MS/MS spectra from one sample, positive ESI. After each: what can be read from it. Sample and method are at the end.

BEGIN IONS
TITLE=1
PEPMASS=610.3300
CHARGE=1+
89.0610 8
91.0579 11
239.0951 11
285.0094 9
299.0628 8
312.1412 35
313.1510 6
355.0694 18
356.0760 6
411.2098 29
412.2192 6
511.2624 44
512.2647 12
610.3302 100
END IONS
The ion is C28H49N3NaO10+. This ion alone may not settle the call. It comes off at 182 s.
Fragment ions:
- 610.3302 C28H49N3NaO10+ precursor
- 511.2624 C23H40N2NaO9+ (C5H9NO lost)
- 412.2192 C17H34NO10+
- 411.2098 C18H32N2NaO7+
- 313.1510 C15H23NO6+•
- 285.0094 C8H8NNaO9+•

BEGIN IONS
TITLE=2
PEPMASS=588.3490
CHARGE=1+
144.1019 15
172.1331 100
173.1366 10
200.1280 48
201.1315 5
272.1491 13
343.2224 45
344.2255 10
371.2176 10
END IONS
Level 3: related to the [M+H]+ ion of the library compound, CC(O)C(=O)NC(C(=O)OC(C(=O)NC(C(=O)OC(C)C(=O)NC(C(=O)O)C(C)C)C(C)C)C(C)C)C(C)C, with +C2H4 (+28.0313 Da). Formula C28H49N3O10, [M+H]+. The formula is firmer than the structure. It comes off at 181 s.
Fragment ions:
- 371.2176 C18H31N2O6+
- 343.2224 C17H31N2O5+
- 272.1491 C13H22NO5+
- 200.1280 C10H18NO3+
- 172.1331 C9H18NO2+
- 144.1019 C7H14NO2+

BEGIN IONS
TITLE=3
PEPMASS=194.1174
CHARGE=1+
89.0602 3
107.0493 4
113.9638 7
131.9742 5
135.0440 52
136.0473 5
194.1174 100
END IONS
The ion is C11H16NO2+. It comes off at 190 s.
Fragment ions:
- 194.1174 C11H16NO2+ precursor
- 135.0440 C8H7O2+ (C3H9N lost)
- 107.0493 C7H7O+ (C4H9NO lost)

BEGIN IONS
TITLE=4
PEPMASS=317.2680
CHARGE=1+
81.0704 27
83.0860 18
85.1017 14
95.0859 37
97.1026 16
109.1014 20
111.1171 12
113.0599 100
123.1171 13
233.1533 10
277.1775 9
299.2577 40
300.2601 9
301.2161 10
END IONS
The ion is C18H37O4+. It comes off at 189 s.
Fragment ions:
- 299.2577 C18H35O3+ (H2O lost)
- 123.1171 C9H15+
- 113.0599 C6H9O2+
- 111.1171 C8H15+
- 109.1014 C8H13+
- 95.0859 C7H11+
- 85.1017 C6H13+
- 83.0860 C6H11+
- 81.0704 C6H9+

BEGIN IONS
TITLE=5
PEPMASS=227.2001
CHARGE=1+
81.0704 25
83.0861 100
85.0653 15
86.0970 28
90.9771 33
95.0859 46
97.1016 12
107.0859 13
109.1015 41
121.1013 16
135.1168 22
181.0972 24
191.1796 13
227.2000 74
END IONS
Precursor ion composition C14H27O2+; no structure assigned. It comes off at 197 s.
Fragment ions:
- 227.2000 C14H27O2+ precursor
- 191.1796 C14H23+ (2 H2O lost)
- 121.1013 C9H13+
- 109.1015 C8H13+
- 107.0859 C8H11+
- 97.1016 C7H13+
- 95.0859 C7H11+
- 85.0653 C5H9O+
- 83.0861 C6H11+
- 81.0704 C6H9+

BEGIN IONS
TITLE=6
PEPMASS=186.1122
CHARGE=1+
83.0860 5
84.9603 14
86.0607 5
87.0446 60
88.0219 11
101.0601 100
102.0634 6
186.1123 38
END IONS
The ion is C9H16NO3+. It comes off at 181 s.
Fragment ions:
- 186.1123 C9H16NO3+ precursor
- 101.0601 C5H9O2+ (C4H7NO lost)
- 87.0446 C4H7O2+ (C5H9NO lost)
- 86.0607 C4H8NO+
- 83.0860 C6H11+

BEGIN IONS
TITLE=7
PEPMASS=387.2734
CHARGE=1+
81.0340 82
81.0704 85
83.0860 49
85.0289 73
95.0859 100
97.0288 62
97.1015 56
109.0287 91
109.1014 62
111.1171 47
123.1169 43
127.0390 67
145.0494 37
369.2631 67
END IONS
The ion is C21H39O6+. It comes off at 186 s.
Fragment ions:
- 369.2631 C21H37O5+ (H2O lost)
- 145.0494 C6H9O4+
- 127.0390 C6H7O3+
- 123.1169 C9H15+
- 111.1171 C8H15+
- 109.1014 C8H13+
- 109.0287 C6H5O2+
- 97.1015 C7H13+
- 97.0288 C5H5O2+
- 95.0859 C7H11+
- 85.0289 C4H5O2+
- 83.0860 C6H11+
- 81.0704 C6H9+
- 81.0340 C5H5O+

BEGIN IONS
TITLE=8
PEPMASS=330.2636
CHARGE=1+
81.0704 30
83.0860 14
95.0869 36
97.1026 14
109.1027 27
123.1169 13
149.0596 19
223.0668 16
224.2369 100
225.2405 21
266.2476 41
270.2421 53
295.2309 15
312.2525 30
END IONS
The ion is C18H36NO4+. It comes off at 193 s.
Fragment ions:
- 312.2525 C18H34NO3+ (H2O lost)
- 270.2421 C16H32NO2+ (C2H4O2 lost)
- 266.2476 C17H32NO+ (CH2O2 + H2O lost)
- 224.2369 C15H30N+
- 149.0596 C9H9O2+
- 123.1169 C9H15+
- 83.0860 C6H11+
- 81.0704 C6H9+

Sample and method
Sample origin: Rothia sp.
Mass spectrometer: Q-Exactive
Preparation in this study: Methanol extracts of Rothia isolates analysed by non-targeted LC-MS/MS on a Q-Exactive.
Extract: methanol
Strain: isolate 32
Dataset: Rothia Isolates
Keywords: Metabolic profile, Rothia, Valinomycin, non-targeted LC-MS/MS
